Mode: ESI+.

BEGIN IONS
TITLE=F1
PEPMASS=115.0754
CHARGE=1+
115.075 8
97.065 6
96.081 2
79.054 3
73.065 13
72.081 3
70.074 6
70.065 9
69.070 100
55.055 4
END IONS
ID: Likely formula C6H10O2 ([M+H]+, ion C6H11O2+). Likely class: Lactones. Confidence 0.99. Retention time: 0.8 min.
Possible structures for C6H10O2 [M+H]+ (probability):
  0.31 Caprolactone, O=C1CCCCCO1
  0.05 5-Hexanolide, CC1CCCC(=O)O1
  0.04 Gamma-Caprolactone, CCC1CCC(=O)O1
  0.60 other
Peaks:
  m/z 55.055 C4H7+ loss of C2H4O2
  m/z 69.070 C5H9+ loss of CH2O2
  m/z 73.065 C4H9O+ loss of C2H2O
  m/z 97.065 C6H9O+ loss of H2O
  m/z 115.075 precursor

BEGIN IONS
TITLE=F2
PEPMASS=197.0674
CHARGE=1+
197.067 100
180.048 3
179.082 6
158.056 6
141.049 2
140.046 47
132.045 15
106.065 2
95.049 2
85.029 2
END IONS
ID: Likely formula C7H8N4O3 ([M+H]+, ion C7H9N4O3+). Confidence 0.95. Retention time: 0.9 min.
Possible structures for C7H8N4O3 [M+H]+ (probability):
  0.36 1,7-dimethyluric acid, Cn1c(=O)[nH]c2[nH]c(=O)n(C)c2c1=O
  0.04 1,9-dimethyluric acid, Cn1c(=O)[nH]c2c([nH]c(=O)n2C)c1=O
  0.04 1,3-dimethyluric acid, Cn1c(=O)c2[nH]c(=O)[nH]c2n(C)c1=O
  0.56 other
Peaks:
  m/z 85.029 C4H5O2+
  m/z 140.046 C5H6N3O2+ loss of C2H3NO
  m/z 158.056 C5H8N3O3+ loss of C2HN
  m/z 197.067 precursor

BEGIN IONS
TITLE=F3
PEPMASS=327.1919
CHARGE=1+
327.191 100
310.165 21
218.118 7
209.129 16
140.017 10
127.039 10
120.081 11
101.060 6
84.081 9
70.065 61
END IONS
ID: Best ion formula, uncertain: C16H27N2O5+. Confidence 0.57. Retention time: 0.9 min.
Peaks:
  m/z 70.065 C4H8N+
  m/z 84.081 C5H10N+
  m/z 101.060 C5H9O2+
  m/z 120.081 C8H10N+
  m/z 127.039 C6H7O3+
  m/z 209.129 C11H17N2O2+
  m/z 218.118 C13H16NO2+
  m/z 310.165 C16H24NO5+ loss of NH3
  m/z 327.191 precursor

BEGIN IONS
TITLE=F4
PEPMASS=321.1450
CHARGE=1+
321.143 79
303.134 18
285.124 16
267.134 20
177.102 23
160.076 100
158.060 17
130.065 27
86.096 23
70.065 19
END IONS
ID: Likely formula C16H20N2O5 ([M+H]+, ion C16H21N2O5+). Confidence 0.95. Retention time: 0.8 min.
Peaks:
  m/z 70.065 C4H8N+
  m/z 86.096 C5H12N+
  m/z 130.065 C9H8N+
  m/z 158.060 C10H8NO+
  m/z 160.076 C10H10NO+
  m/z 177.102 C10H13N2O+
  m/z 267.134 C13H19N2O4+ loss of C3H2O
  m/z 285.124 C16H17N2O3+ loss of 2 H2O
  m/z 303.134 C16H19N2O4+ loss of H2O
  m/z 321.143 precursor

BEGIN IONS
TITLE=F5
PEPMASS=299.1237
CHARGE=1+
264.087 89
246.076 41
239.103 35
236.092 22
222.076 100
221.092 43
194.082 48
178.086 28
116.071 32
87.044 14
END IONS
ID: Best ion formula, uncertain: C13H19N2O6+. Confidence 0.74. Retention time: 0.8 min.
Possible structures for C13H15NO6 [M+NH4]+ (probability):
  0.16 O=C(O)CCc1cc(O)c2n(c1=O)C(C(=O)O)CCC2
  0.84 other
Peaks:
  m/z 87.044 C4H7O2+
  m/z 116.071 C5H10NO2+
  m/z 178.086 C10H12NO2+
  m/z 194.082 C10H12NO3+
  m/z 221.092 C11H13N2O3+ loss of C2H6O3
  m/z 222.076 C11H12NO4+ loss of C2H7NO2
  m/z 236.092 C12H14NO4+ loss of CH5NO2
  m/z 239.103 C11H15N2O4+ loss of C2H4O2
  m/z 246.076 C13H12NO4+ loss of 2 H2O + NH3
  m/z 264.087 C13H14NO5+ loss of H2O + NH3

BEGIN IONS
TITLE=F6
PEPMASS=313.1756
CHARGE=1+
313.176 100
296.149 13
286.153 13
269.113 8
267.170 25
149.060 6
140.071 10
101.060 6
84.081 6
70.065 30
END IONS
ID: Likely formula C15H24N2O5 ([M+H]+, ion C15H25N2O5+). Confidence 0.74. Retention time: 0.7 min.
Peaks:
  m/z 70.065 C4H8N+
  m/z 84.081 C5H10N+
  m/z 101.060 C5H9O2+
  m/z 140.071 C7H10NO2+
  m/z 149.060 C9H9O2+
  m/z 267.170 C14H23N2O3+ loss of CH2O2
  m/z 269.113 C12H17N2O5+ loss of C3H8
  m/z 286.153 C13H22N2O5+•
  m/z 296.149 C15H22NO5+ loss of NH3
  m/z 313.176 precursor

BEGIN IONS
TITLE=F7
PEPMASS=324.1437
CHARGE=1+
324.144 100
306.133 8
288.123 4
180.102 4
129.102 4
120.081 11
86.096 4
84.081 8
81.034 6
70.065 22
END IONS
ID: Best ion formula, uncertain: C16H22NO6+. Confidence 0.59. Retention time: 0.9 min.
Peaks:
  m/z 70.065 C4H8N+
  m/z 81.034 C5H5O+
  m/z 84.081 C5H10N+
  m/z 86.096 C5H12N+
  m/z 120.081 C8H10N+
  m/z 180.102 C10H14NO2+
  m/z 288.123 C16H18NO4+ loss of 2 H2O
  m/z 306.133 C16H20NO5+ loss of H2O
  m/z 324.144 precursor

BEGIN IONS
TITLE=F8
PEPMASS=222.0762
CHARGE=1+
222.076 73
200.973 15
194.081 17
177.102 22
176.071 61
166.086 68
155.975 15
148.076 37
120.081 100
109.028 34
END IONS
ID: Composition C11H12NO4+; not identified further. Confidence 0.99. May be an in-source fragment of F5. Retention time: 0.9 min.
Peaks:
  m/z 109.028 C6H5O2+
  m/z 120.081 C8H10N+
  m/z 148.076 C9H10NO+ loss of C2H2O3
  m/z 166.086 C9H12NO2+ loss of C2O2
  m/z 176.071 C10H10NO2+ loss of CH2O2
  m/z 194.081 C10H12NO3+ loss of CO
  m/z 222.076 precursor

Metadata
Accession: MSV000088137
